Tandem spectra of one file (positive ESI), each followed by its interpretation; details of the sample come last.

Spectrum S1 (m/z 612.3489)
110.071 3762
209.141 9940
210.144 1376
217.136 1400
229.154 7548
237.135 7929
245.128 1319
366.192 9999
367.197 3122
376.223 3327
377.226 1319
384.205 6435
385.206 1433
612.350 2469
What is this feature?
C31H46N7O6+; most likely C31H45N7O6 as [M+H]+. No structure assigned. Likely class: Polypeptides. It comes off at 207 s.
Peak assignments: 612.350 = C31H46N7O6+ precursor; 384.205 = C22H28N2O4+•; 376.223 = C20H30N3O4+; 245.128 = C14H17N2O2+; 237.135 = C11H17N4O2+; 229.154 = C11H21N2O3+; 209.141 = C10H17N4O+; 110.071 = C5H8N3+

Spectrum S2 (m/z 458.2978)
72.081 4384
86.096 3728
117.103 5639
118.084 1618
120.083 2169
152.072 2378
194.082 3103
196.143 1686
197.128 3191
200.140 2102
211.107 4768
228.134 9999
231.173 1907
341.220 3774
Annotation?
C21H40N5O6+; most likely C21H39N5O6 as [M+H]+. No structure assigned. It comes off at 192 s.
Candidates for C21H39N5O6 [M+H]+, with the chance of each: 0.11 CC(C)CC(NC(=O)C(CCC(N)=O)NC(=O)C(N)C(C)C)C(=O)NC(C(=O)O)C(C)C (in silico); 0.03 CCC(C)C(NC(=O)C(CCC(N)=O)NC(=O)C(N)C(C)C)C(=O)NC(C(=O)O)C(C)C (in silico); 0.86 something else
Peak assignments: 231.173 = C14H21N3+•; 228.134 = C10H18N3O3+; 211.107 = C8H13N5O2+•; 200.140 = C9H18N3O2+; 197.128 = C10H17N2O2+; 194.082 = C10H12NO3+; 117.103 = C5H13N2O+; 86.096 = C5H12N+; 72.081 = C4H10N+

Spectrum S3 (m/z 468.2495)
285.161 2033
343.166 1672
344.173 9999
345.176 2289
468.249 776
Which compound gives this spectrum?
Unassigned. It comes off at 237 s.

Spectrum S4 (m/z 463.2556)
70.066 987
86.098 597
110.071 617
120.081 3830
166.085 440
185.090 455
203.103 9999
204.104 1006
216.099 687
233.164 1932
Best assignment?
Composition C23H35N4O6+; not identified further. Likely class: Polypeptides. It comes off at 180 s.
Peak assignments: 233.164 = C14H21N2O+; 216.099 = C8H14N3O4+; 203.103 = C8H15N2O4+; 120.081 = C8H10N+; 110.071 = C5H8N3+

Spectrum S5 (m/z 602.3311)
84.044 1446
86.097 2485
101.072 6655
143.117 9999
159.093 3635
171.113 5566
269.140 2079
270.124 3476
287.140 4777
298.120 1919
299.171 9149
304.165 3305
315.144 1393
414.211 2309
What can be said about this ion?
C29H44N7O7+; most likely C29H43N7O7 as [M+H]+. No structure assigned. It comes off at 223 s.
Candidates for C29H43N7O7 [M+H]+, with the chance of each: 0.07 CC(C)CC(NC(=O)CN)C(=O)NC(CCC(N)=O)C(=O)NC(Cc1c[nH]c2ccccc12)C(=O)NC(C(=O)O)C(C)C (in silico); 0.05 CCC(C)C(NC(=O)CN)C(=O)NC(CCC(N)=O)C(=O)NC(Cc1c[nH]c2ccccc12)C(=O)NC(C(=O)O)C(C)C (in silico); 0.88 something else
Peak assignments: 414.211 = C18H30N4O7+•; 299.171 = C13H23N4O4+; 298.120 = C18H18O4+•; 287.140 = C16H19N2O3+; 270.124 = C15H16N3O2+; 171.113 = C8H15N2O2+; 143.117 = C7H15N2O+; 101.072 = C4H9N2O+; 86.097 = C5H12N+; 84.044 = C4H6NO+

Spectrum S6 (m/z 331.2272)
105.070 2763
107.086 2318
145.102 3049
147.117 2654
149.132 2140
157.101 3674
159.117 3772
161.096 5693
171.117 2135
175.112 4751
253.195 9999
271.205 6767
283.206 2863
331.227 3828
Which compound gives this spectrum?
Composition C21H31O3+; not identified further. It comes off at 232 s.
Candidates for C21H30O3 [M+H]+, with the chance of each: 0.11 CC(=O)OC1CCC2(C)C(CCC3C4=CCC(=O)C4(C)CCC32)C1; 0.07 CC(=O)OC1CCC2(C)C(CCC3C4=CC(=O)CC4(C)CCC32)C1; 0.05 CC(=O)OC1CCC2(C)C(CCC3C4CCC(=O)C(C)=C4CC32)C1; 0.04 CC(=O)OC1CCC2(C)C3=CC(=O)C4(C)CCCC4C3CCC2C1; 0.73 something else
Peak assignments: 331.227 = C21H31O3+ precursor; 283.206 = C20H27O+ (loss of CH4O2); 271.205 = C19H27O+ (loss of C2H4O2); 253.195 = C19H25+ (loss of C2H6O3); 175.112 = C12H15O+ (loss of C9H16O2); 171.117 = C13H15+ (loss of C8H16O3); 161.096 = C11H13O+ (loss of C10H18O2); 159.117 = C12H15+ (loss of C9H16O3); 157.101 = C12H13+ (loss of C9H18O3); 149.132 = C11H17+ (loss of C10H14O3); 147.117 = C11H15+ (loss of C10H16O3); 145.102 = C11H13+ (loss of C10H18O3); 107.086 = C8H11+; 105.070 = C8H9+

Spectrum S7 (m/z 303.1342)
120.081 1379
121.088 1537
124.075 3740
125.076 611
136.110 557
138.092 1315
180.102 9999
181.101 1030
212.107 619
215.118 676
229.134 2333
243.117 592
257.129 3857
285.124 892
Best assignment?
C16H19N2O4+; most likely C16H18N2O4 as [M+H]+. No structure assigned. It comes off at 238 s.
Peak assignments: 285.124 = C16H17N2O3+ (loss of H2O); 257.129 = C15H17N2O2+ (loss of CH2O2); 229.134 = C14H17N2O+ (loss of C2H2O3); 215.118 = C13H15N2O+ (loss of C3H4O3); 212.107 = C14H14NO+ (loss of C2H5NO3); 181.101 = C14H13+ (loss of C2H6N2O4); 180.102 = C10H14NO2+ (loss of C6H5NO2); 138.092 = C8H12NO+ (loss of C8H7NO3); 124.075 = C7H10NO+ (loss of C9H9NO3); 121.088 = C8H11N+•; 120.081 = C8H10N+ (loss of C8H9NO4)

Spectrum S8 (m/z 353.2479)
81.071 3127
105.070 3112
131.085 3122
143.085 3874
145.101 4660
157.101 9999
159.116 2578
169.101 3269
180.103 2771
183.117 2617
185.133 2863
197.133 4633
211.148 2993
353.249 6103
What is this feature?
Composition C24H33O2+; not identified further. Likely class: Steroids and steroid derivatives. It comes off at 274 s.
Peak assignments: 353.249 = C24H33O2+ precursor; 211.148 = C16H19+ (loss of C8H14O2); 197.133 = C15H17+ (loss of C9H16O2); 185.133 = C14H17+ (loss of C10H16O2); 183.117 = C14H15+ (loss of C10H18O2); 169.101 = C13H13+ (loss of C11H20O2); 159.116 = C12H15+ (loss of C12H18O2); 157.101 = C12H13+ (loss of C12H20O2); 145.101 = C11H13+; 143.085 = C11H11+; 131.085 = C10H11+; 105.070 = C8H9+

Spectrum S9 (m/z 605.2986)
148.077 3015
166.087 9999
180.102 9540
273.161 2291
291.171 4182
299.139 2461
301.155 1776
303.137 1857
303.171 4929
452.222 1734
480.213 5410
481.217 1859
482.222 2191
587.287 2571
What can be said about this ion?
C33H41N4O7+; most likely C33H40N4O7 as [M+H]+. No structure assigned. Likely class: Tetrapyrroles and derivatives. It comes off at 288 s.
Peak assignments: 587.287 = C33H39N4O6+ (loss of H2O); 482.222 = C30H30N2O4+•; 480.213 = C26H30N3O6+ (loss of C7H11NO); 452.222 = C30H30NO3+ (loss of C3H11N3O4); 303.171 = C17H23N2O3+; 301.155 = C17H21N2O3+; 299.139 = C17H19N2O3+; 291.171 = C16H23N2O3+; 273.161 = C16H21N2O2+; 180.102 = C10H14NO2+; 166.087 = C9H12NO2+; 148.077 = C9H10NO+

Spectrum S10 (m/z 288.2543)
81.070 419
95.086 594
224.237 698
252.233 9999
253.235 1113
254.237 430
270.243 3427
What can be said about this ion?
C16H34NO3+; most likely C16H33NO3 as [M+H]+. No structure assigned. It comes off at 268 s.
Peak assignments: 270.243 = C16H32NO2+ (loss of H2O); 252.233 = C16H30NO+ (loss of 2 H2O); 224.237 = C15H30N+ (loss of CH2O2 + H2O); 95.086 = C7H11+ (loss of C9H23NO3); 81.070 = C6H9+

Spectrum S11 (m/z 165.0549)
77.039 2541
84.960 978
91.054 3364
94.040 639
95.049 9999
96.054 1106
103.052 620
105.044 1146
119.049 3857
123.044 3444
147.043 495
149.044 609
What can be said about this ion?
Composition C9H9O3+; not identified further. It comes off at 21 s.
Peak assignments: 123.044 = C7H7O2+ (loss of C2H2O); 119.049 = C8H7O+ (loss of CH2O2); 95.049 = C6H7O+ (loss of C3H2O2); 91.054 = C7H7+ (loss of C2H2O3); 77.039 = C6H5+ (loss of C3H4O3)

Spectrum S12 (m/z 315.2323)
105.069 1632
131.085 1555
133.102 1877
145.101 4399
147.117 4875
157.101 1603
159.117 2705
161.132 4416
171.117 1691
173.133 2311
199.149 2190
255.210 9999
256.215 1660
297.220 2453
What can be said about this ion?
Composition C21H31O2+; not identified further. Likely class: Steroids and steroid derivatives. It comes off at 225 s.
Candidates, with the chance of each: 0.30 17alpha-hydroxypregnenolone, CC(=O)C1(O)CCC2C3CC=C4CC(O)CCC4(C)C3CCC21C as [M+H-H2O]+; 0.10 5beta-pregn-11-ene-3,20-dione, CC(=O)C1CCC2C3CCC4CC(=O)CCC4(C)C3C=CC12C as [M+H]+; 0.60 something else
Peak assignments: 255.210 = C19H27+ (loss of C2H4O2); 199.149 = C15H19+ (loss of C6H12O2); 173.133 = C13H17+ (loss of C8H14O2); 171.117 = C13H15+ (loss of C8H16O2); 161.132 = C12H17+ (loss of C9H14O2); 159.117 = C12H15+ (loss of C9H16O2); 157.101 = C12H13+ (loss of C9H18O2); 147.117 = C11H15+ (loss of C10H16O2); 145.101 = C11H13+ (loss of C10H18O2); 133.102 = C10H13+ (loss of C11H18O2); 131.085 = C10H11+ (loss of C11H20O2); 105.069 = C8H9+

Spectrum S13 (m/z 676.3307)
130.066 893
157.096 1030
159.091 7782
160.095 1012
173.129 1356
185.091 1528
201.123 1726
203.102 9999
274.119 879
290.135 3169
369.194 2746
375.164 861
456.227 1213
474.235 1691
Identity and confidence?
C31H46N7O10+; most likely C31H45N7O10 as [M+H]+. No structure assigned. Likely class: Polypeptides. It comes off at 184 s.
Candidates for C31H45N7O10 [M+H]+, with the chance of each: 0.19 CC(C)C(N)C(=O)NC(C(=O)NC(Cc1c[nH]c2ccccc12)C(=O)NC(CO)C(=O)N1CCCC1C(=O)NC(CO)C(=O)O)C(C)O (in silico); 0.81 something else
Peak assignments: 456.227 = C25H32N2O6+•; 290.135 = C11H20N3O6+; 274.119 = C14H16N3O3+; 203.102 = C8H15N2O4+; 201.123 = C9H17N2O3+; 185.091 = C6H11N5O2+•; 173.129 = C8H17N2O2+; 159.091 = C10H11N2+; 130.066 = C9H8N+

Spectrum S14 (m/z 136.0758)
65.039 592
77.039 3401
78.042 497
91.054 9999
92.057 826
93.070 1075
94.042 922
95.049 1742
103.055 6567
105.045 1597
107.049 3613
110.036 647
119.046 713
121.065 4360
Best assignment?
Composition C8H10NO+; not identified further. May be an in-source fragment. It comes off at 21 s.
Peak assignments: 107.049 = C7H7O+ (loss of CH3N); 95.049 = C6H7O+ (loss of C2H3N); 93.070 = C7H9+ (loss of HNCO); 91.054 = C7H7+ (loss of CH3NO); 77.039 = C6H5+ (loss of C2H5NO); 65.039 = C5H5+ (loss of C3H5NO)

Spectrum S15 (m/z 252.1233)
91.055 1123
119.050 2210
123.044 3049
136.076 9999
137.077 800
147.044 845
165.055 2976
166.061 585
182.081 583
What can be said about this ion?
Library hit: Tyr-C4:0; C13H17NO4; [M+H]+; CCCC(=O)NC(Cc1ccc(O)cc1)C(=O)O. It comes off at 184 s.
Peak assignments: 182.081 = C9H12NO3+ (piece *NC(Cc1ccc(O)cc1)C(=O)O); 165.055 = C9H9O3+ (piece *C(Cc1ccc(O)cc1)C(=O)O); 147.044 = C9H7O2+ (loss of C4H11NO2); 136.076 = C8H10NO+ tyrosine immonium; 123.044 = C7H7O2+ (loss of C6H11NO2); 119.050 = C8H7O+ (loss of C5H11NO3); 91.055 = C7H7+ benzyl/tropylium

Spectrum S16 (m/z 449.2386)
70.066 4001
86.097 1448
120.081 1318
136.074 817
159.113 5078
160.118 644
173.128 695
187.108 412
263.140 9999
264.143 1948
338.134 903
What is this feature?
C22H33N4O6+; most likely C22H32N4O6 as [M+H]+. No structure assigned. It comes off at 197 s.
Candidates for C22H32N4O6 [M+H]+, with the chance of each: 0.22 CC(C)C(NC(=O)C(N)CO)C(=O)N1CCCC1C(=O)NC(Cc1ccccc1)C(=O)O (in silico); 0.78 something else
Peak assignments: 338.134 = C15H20N3O6+ (loss of C7H13N); 263.140 = C14H19N2O3+ (loss of C8H14N2O3); 187.108 = C8H15N2O3+; 173.128 = C8H17N2O2+; 159.113 = C7H15N2O2+; 120.081 = C8H10N+; 86.097 = C5H12N+; 70.066 = C4H8N+

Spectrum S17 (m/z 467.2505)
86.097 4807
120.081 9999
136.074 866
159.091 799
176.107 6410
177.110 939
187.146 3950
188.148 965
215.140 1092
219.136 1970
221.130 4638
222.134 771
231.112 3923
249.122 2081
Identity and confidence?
C22H35N4O7+; most likely C22H34N4O7 as [M+H]+. No structure assigned. Likely class: Polypeptides. It comes off at 186 s.
Candidates for C22H34N4O7 [M+H]+, with the chance of each: 0.16 CC(C)CC(NC(=O)C(NC(=O)C(N)Cc1ccccc1)C(C)O)C(=O)NC(CO)C(=O)O (in silico); 0.07 CCC(C)C(NC(=O)C(NC(=O)C(N)Cc1ccccc1)C(C)O)C(=O)NC(CO)C(=O)O (in silico); 0.77 something else
Peak assignments: 231.112 = C13H15N2O2+; 221.130 = C12H17N2O2+; 215.140 = C10H19N2O3+; 176.107 = C11H14NO+; 159.091 = C10H11N2+; 120.081 = C8H10N+; 86.097 = C5H12N+

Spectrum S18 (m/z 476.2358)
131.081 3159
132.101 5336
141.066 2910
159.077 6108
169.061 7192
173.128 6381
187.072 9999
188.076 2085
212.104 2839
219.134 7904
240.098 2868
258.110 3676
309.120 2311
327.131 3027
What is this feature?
C19H34N5O9+; most likely C19H33N5O9 as [M+H]+. No structure assigned. Likely class: Carboxylic acids and derivatives. It comes off at 140 s.
Peak assignments: 327.131 = C13H19N4O6+ (loss of C6H15NO3); 309.120 = C15H19NO6+•; 258.110 = C12H18O6+•; 240.098 = C10H14N3O4+; 219.134 = C9H19N2O4+; 212.104 = C9H14N3O3+; 187.072 = C7H11N2O4+; 173.128 = C8H17N2O2+; 169.061 = C7H9N2O3+; 159.077 = C6H11N2O3+; 141.066 = C6H9N2O2+; 131.081 = C5H11N2O2+

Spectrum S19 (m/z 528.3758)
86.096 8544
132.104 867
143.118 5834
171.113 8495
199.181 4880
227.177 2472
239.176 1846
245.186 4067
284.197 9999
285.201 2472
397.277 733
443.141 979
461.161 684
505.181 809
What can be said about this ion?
C26H50N5O6+; most likely C26H49N5O6 as [M+H]+. No structure assigned. Likely class: Carboxylic acids and derivatives. It comes off at 256 s.
Peak assignments: 284.197 = C14H26N3O3+; 245.186 = C12H25N2O3+; 239.176 = C13H23N2O2+; 199.181 = C11H23N2O+; 171.113 = C8H15N2O2+; 143.118 = C7H15N2O+; 86.096 = C5H12N+

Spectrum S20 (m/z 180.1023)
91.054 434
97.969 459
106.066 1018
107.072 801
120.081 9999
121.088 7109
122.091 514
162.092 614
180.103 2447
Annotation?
C10H14NO2+; most likely C10H13NO2 as [M+H]+. No structure assigned. Likely class: Pyridines and derivatives. It comes off at 258 s.
Peak assignments: 180.103 = C10H14NO2+ precursor; 162.092 = C10H12NO+ (loss of H2O); 121.088 = C8H11N+•; 120.081 = C8H10N+ (loss of C2H4O2); 106.066 = C7H8N+ (loss of C3H6O2); 91.054 = C7H7+ (loss of C3H7NO2)

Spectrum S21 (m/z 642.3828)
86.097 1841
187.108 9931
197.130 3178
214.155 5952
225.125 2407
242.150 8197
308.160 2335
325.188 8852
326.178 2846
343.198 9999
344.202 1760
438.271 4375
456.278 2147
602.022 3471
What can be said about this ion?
C29H52N7O9+; most likely C29H51N7O9 as [M+H]+. No structure assigned. It comes off at 206 s.
Peak assignments: 456.278 = C16H38N7O8+ (loss of C13H14O); 343.198 = C15H27N4O5+; 326.178 = C9H24N7O6+; 325.188 = C15H25N4O4+; 308.160 = C15H22N3O4+; 242.150 = C11H20N3O3+; 214.155 = C10H20N3O2+; 187.108 = C8H15N2O3+; 86.097 = C5H12N+

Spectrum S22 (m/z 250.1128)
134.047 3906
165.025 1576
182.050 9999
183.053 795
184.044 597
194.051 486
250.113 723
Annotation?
C11H16N5S+; most likely C11H15N5S as [M+H]+. No structure assigned. Likely class: Imidazopyrimidines. It comes off at 275 s.
Candidates for C11H15N5S [M+H]+, with the chance of each: 0.34 N-(3-methylbut-2-enyl)-2-methylsulfanyl-7H-purin-6-amine, CSc1nc(NCC=C(C)C)c2[nH]cnc2n1; 0.66 something else
Peak assignments: 250.113 = C11H16N5S+ precursor; 194.051 = C7H8N5S+ (loss of C4H8); 182.050 = C6H8N5S+ (loss of C5H8); 134.047 = C5H4N5+ (loss of C6H12S)

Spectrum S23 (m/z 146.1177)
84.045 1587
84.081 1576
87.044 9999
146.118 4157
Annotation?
Composition C7H16NO2+; not identified further. It comes off at 14 s.
Peak assignments: 146.118 = C7H16NO2+ precursor; 87.044 = C4H7O2+ (loss of C3H9N); 84.081 = C5H10N+ (loss of C2H6O2); 84.045 = C4H6NO+ (loss of C3H10O)

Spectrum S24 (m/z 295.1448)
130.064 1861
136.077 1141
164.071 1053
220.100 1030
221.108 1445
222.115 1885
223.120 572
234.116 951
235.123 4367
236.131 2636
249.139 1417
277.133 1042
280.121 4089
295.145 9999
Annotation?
Composition C18H19N2O2+; not identified further. Likely class: Indoles and derivatives. It comes off at 307 s.
Peak assignments: 295.145 = C18H19N2O2+ precursor; 280.121 = C17H16N2O2+•; 249.139 = C17H17N2+ (loss of CH2O2); 236.131 = C16H16N2+•; 235.123 = C16H15N2+ (loss of C2H4O2); 234.116 = C16H14N2+•; 222.115 = C15H14N2+•; 221.108 = C15H13N2+ (loss of C3H6O2); 220.100 = C15H12N2+•; 164.071 = C9H10NO2+ (loss of C9H9N)

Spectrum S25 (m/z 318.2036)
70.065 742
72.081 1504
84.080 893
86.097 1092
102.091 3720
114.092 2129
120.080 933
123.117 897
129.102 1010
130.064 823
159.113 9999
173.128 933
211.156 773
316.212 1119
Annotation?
C14H28N3O5+; most likely C14H27N3O5 as [M+H]+. No structure assigned. Likely class: Carboxylic acids and derivatives. It comes off at 160 s.
Candidates for C14H27N3O5 [M+H]+, with the chance of each: 0.13 Ser-Val-Leu, CC(C)CC(NC(=O)C(NC(=O)C(N)CO)C(C)C)C(=O)O; 0.07 Ser-Val-Ile, CCC(C)C(NC(=O)C(NC(=O)C(N)CO)C(C)C)C(=O)O; 0.80 something else
Peak assignments: 173.128 = C8H17N2O2+ (loss of C6H11NO3); 159.113 = C7H15N2O2+ (loss of C7H13NO3); 130.064 = C9H8N+ (loss of C5H20N2O5); 129.102 = C6H13N2O+ (loss of C8H15NO4); 123.117 = C9H15+ (loss of C5H13N3O5); 114.092 = C6H12NO+; 102.091 = C5H12NO+; 86.097 = C5H12N+; 72.081 = C4H10N+; 70.065 = C4H8N+

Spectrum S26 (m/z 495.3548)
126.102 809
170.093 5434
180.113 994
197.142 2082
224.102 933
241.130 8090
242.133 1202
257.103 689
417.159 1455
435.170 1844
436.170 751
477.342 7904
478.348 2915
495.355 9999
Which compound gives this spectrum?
C26H47N4O5+; most likely C26H46N4O5 as [M+H]+. No structure assigned. It comes off at 291 s.
Candidates for C26H46N4O5 [M+H]+, with the chance of each: 0.06 CCCCCCCCCCCCCC(O)CC(=O)NCCC(=O)NC(Cc1cncn1C)C(=O)O (in silico); 0.04 Cn1cncc1CC(NC(=O)CCNC(=O)CCCCCCCCCCCCCCCO)C(=O)O (in silico); 0.90 something else
Peak assignments: 495.355 = C26H47N4O5+ precursor; 257.103 = C13H13N4O2+; 241.130 = C10H17N4O3+; 224.102 = C10H14N3O3+; 180.113 = C9H14N3O+; 170.093 = C7H12N3O2+; 126.102 = C6H12N3+

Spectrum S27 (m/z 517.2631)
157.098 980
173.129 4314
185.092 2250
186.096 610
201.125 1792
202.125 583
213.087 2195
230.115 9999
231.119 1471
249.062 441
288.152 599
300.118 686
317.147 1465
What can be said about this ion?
C21H37N6O9+; most likely C21H36N6O9 as [M+H]+. No structure assigned. Likely class: Polypeptides. It comes off at 73 s.
Peak assignments: 317.147 = C12H21N4O6+; 288.152 = C7H22N5O7+; 249.062 = C10H9N4O4+; 213.087 = C9H13N2O4+; 185.092 = C8H13N2O3+; 173.129 = C8H17N2O2+; 157.098 = C7H13N2O2+

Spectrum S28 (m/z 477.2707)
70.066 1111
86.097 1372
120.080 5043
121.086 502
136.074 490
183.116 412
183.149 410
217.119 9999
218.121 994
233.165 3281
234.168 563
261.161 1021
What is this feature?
Composition C24H37N4O6+; not identified further. Likely class: Polypeptides. It comes off at 199 s.
Peak assignments: 233.165 = C14H21N2O+; 217.119 = C9H17N2O4+; 183.149 = C10H19N2O+; 183.116 = C14H15+; 120.080 = C8H10N+; 86.097 = C5H12N+; 70.066 = C4H8N+

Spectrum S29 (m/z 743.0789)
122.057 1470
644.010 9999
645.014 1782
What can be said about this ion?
Best formula C20H20F2N10O17S as [M+H]+; not identified further. It comes off at 42 s.
Peak assignments: 644.010 = C15H12F2N9O16S+ (loss of C5H9NO)

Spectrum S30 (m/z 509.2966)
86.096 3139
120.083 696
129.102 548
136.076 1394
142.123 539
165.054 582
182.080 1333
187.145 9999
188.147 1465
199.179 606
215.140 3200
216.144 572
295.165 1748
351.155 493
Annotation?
C25H41N4O7+; most likely C25H40N4O7 as [M+H]+. No structure assigned. Likely class: Polypeptides. It comes off at 196 s.
Candidates for C25H40N4O7 [M+H]+, with the chance of each: 0.07 CCC(C)C(NC(=O)C(N)C(C)O)C(=O)NC(CC(C)C)C(=O)NC(Cc1ccc(O)cc1)C(=O)O (in silico); 0.04 CC(C)CC(NC(=O)C(CC(C)C)NC(=O)C(N)C(C)O)C(=O)NC(Cc1ccc(O)cc1)C(=O)O (in silico); 0.89 something else
Peak assignments: 351.155 = C17H23N2O6+ (loss of C8H18N2O); 295.165 = C15H23N2O4+; 215.140 = C10H19N2O3+; 187.145 = C9H19N2O2+; 165.054 = C9H9O3+; 142.123 = C8H16NO+; 136.076 = C8H10NO+; 129.102 = C6H13N2O+; 86.096 = C5H12N+

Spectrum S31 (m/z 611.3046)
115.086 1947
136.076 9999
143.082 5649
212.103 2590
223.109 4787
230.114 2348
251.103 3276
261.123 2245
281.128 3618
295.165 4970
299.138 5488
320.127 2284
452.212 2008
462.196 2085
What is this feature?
C27H43N6O10+; most likely C27H42N6O10 as [M+H]+. No structure assigned. Likely class: Polypeptides. It comes off at 183 s.
Candidates for C27H42N6O10 [M+H]+, with the chance of each: 0.10 CC(C)CC(NC(=O)C(Cc1ccc(O)cc1)NC(=O)C(CO)NC(=O)C(CO)NC(=O)C(C)NC(=O)C(C)N)C(=O)O (in silico); 0.05 CCC(C)C(NC(=O)C(Cc1ccc(O)cc1)NC(=O)C(CO)NC(=O)C(CO)NC(=O)C(C)NC(=O)C(C)N)C(=O)O (in silico); 0.85 something else
Peak assignments: 462.196 = C18H30N4O10+•; 452.212 = C17H32N4O10+•; 299.138 = C15H17N5O2+•; 295.165 = C15H23N2O4+; 281.128 = C17H17N2O2+; 251.103 = C12H15N2O4+; 230.114 = C9H16N3O4+; 223.109 = C11H15N2O3+; 212.103 = C9H14N3O3+; 143.082 = C6H11N2O2+; 136.076 = C8H10NO+; 115.086 = C5H11N2O+

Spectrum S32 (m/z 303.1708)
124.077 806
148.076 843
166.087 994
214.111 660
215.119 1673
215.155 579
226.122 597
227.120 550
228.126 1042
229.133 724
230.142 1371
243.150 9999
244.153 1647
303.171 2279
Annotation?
Composition C17H23N2O3+; not identified further. Likely class: Tetrapyrroles and derivatives. It comes off at 294 s.
Peak assignments: 303.171 = C17H23N2O3+ precursor; 243.150 = C15H19N2O+ (loss of C2H4O2); 230.142 = C14H18N2O+•; 229.133 = C14H17N2O+ (loss of C3H6O2); 228.126 = C14H16N2O+•; 226.122 = C15H16NO+ (loss of C2H7NO2); 215.155 = C14H19N2+ (loss of C3H4O3); 215.119 = C13H15N2O+ (loss of C4H8O2); 166.087 = C9H12NO2+ (loss of C8H11NO); 148.076 = C9H10NO+ (loss of C8H13NO2); 124.077 = C7H10NO+ (loss of C10H13NO2)

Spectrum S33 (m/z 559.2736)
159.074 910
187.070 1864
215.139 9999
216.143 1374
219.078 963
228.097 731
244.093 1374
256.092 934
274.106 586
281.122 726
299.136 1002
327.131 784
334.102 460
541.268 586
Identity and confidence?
C23H39N6O10+; most likely C23H38N6O10 as [M+H]+. No structure assigned. Likely class: Polypeptides. It comes off at 133 s.
Peak assignments: 327.131 = C13H19N4O6+; 299.136 = C12H19N4O5+; 244.093 = C9H14N3O5+; 219.078 = C11H11N2O3+; 215.139 = C10H19N2O3+; 187.070 = C5H9N5O3+•

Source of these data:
Sample origin: Acinonyx jubatus
Mass spectrometer: maXis
Run details: method: C18 UHPLC, maXis Q-TOF, positive mode; treatment: diet transition phase 2; material: feces; extract: 50% methanol
Data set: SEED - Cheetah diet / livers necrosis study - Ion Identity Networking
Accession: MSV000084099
